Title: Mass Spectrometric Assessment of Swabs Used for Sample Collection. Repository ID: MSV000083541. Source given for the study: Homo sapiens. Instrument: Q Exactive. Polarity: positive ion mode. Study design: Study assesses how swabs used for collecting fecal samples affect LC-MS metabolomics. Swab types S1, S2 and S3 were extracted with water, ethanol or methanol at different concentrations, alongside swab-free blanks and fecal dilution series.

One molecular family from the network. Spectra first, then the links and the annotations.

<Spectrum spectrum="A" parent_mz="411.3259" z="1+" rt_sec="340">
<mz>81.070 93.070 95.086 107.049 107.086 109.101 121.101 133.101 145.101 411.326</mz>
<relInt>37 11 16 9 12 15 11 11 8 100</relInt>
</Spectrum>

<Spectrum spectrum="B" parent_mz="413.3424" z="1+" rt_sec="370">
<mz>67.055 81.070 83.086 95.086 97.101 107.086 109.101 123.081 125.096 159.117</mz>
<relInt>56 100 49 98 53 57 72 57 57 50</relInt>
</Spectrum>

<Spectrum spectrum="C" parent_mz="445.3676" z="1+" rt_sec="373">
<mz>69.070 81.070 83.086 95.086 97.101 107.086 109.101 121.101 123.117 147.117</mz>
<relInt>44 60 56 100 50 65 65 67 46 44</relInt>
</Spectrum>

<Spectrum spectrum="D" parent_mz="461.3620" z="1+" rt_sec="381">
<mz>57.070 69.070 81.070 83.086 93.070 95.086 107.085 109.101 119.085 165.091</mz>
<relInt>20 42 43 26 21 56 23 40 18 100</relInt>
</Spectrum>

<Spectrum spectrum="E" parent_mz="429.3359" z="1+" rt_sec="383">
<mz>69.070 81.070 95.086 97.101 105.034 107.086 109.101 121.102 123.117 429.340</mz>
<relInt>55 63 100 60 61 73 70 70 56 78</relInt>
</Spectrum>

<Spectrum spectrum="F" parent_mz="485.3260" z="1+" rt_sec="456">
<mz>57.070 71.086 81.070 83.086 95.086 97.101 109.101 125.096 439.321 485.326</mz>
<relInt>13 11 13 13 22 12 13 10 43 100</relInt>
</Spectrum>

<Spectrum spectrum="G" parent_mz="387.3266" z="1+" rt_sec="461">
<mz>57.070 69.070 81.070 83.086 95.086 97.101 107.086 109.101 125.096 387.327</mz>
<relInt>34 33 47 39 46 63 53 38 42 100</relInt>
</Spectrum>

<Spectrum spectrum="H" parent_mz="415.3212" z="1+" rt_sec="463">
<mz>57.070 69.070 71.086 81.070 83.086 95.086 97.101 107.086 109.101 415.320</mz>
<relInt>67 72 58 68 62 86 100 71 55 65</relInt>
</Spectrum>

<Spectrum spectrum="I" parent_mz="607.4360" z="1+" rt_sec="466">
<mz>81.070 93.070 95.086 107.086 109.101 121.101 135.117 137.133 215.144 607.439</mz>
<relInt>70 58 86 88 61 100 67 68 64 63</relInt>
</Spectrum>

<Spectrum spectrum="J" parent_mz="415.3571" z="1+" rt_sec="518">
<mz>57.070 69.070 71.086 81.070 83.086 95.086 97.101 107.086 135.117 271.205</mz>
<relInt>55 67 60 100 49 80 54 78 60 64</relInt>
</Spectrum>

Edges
C - E: 16.032 (+CH4)
E - G: 42.009 (+C2H2O)
D - C: 15.994 (+O)
C - A: 34.042 (+CH6O)
C - B: 32.025 (+CH4O)
I - C: 162.068 (+C10H10O2)
H - G: 27.995 (+CO)
J - G: 28.030 (+C2H4)
F - G: 97.999 (+C4H2O3)

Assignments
E: Assigned ions: 109.101 C8H13+, 107.086 C8H11+, 95.086 C7H11+. [M+H]+ of C28H44O3. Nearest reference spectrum Ergosterol peroxide, CC(C)C(C)C=CC(C)C1CCC2C1(C)CCC1C23C=CC2(CC(O)CCC12C)OO3; the fit is partial, so an isomer is as likely. Class: Steroids and steroid derivatives.
C: Fragment formulas: 109.101 C8H13+, 107.086 C8H11+, 95.086 C7H11+, 81.070 C6H9+. Composition C29H49O3+; not identified further.
G: Best ion formula, uncertain: C26H43O2+.
D: Composition C29H49O4+; not identified further.
A: Peaks explained: 95.086 C7H11+, 81.070 C6H9+. Composition C28H43O2+; not identified further. Class: Steroids and steroid derivatives.
B: Best ion formula, uncertain: C28H45O2+.
I: Composition C39H59O5+; not identified further. This ion alone may not settle the call.
H: Main product ions: 107.086 C8H11+, 97.101 C7H13+, 95.086 C7H11+, 69.070 C5H9+. Ion C27H43O3+, likely [M+H]+ of C27H42O3; structure open.
J: Composition C28H47O2+; not identified further. Class: Steroids and steroid derivatives.
F: Peaks explained: 439.321 C29H43O3+, 95.086 C7H11+. Ion C30H45O5+, likely [M+H]+ of C30H44O5; structure open.
